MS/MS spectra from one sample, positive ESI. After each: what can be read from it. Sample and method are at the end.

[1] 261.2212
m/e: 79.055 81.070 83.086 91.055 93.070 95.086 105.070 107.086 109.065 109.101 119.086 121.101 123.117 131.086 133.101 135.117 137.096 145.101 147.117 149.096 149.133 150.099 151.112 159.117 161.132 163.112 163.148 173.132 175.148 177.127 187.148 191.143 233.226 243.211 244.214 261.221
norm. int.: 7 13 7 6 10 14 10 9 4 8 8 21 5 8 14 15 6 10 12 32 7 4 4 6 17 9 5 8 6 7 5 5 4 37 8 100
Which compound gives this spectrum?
Fragments: 243.211 C18H27+, 161.132 C12H17+, 149.096 C10H13O+, 147.117 C11H15+, 95.086 C7H11+, 81.070 C6H9+. Composition C18H29O+; not identified further. Class: Fatty Acyls. Observed at 4.7 min.

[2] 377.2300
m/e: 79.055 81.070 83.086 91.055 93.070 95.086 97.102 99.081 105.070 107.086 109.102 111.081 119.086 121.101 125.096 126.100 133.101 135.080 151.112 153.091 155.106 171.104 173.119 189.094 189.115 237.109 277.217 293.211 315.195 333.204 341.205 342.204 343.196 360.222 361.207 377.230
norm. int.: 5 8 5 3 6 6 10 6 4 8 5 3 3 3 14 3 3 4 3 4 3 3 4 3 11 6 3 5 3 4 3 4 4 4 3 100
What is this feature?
Assigned ions: 107.086 C8H11+, 99.081 C6H11O+, 97.102 C7H13+, 95.086 C7H11+, 93.070 C7H9+, 81.070 C6H9+. Likely formula C20H34O5 ([M+Na]+, ion C20H34NaO5+). Observed at 4.7 min.

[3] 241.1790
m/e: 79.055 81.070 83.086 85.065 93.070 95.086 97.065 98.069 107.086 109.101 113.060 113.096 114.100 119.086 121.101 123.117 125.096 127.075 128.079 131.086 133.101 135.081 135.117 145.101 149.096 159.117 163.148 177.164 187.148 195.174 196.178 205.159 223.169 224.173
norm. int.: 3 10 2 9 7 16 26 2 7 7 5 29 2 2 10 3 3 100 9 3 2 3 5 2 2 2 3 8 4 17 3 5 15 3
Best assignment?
Main product ions: 195.174 C13H23O+, 127.075 C7H11O2+, 113.096 C7H13O+, 97.065 C6H9O+. Ion formula probably C14H25O3+. Observed at 4.7 min.

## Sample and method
Study organism: Homo sapiens
Mass spectrometer: Q Exactive
Preparation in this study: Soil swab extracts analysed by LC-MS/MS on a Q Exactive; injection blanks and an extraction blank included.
Run details: time: 18 days since placement; treatment: corpse decomposition; setting: pine forest; material: soil beneath corpse left hip; health: post rupture
Project: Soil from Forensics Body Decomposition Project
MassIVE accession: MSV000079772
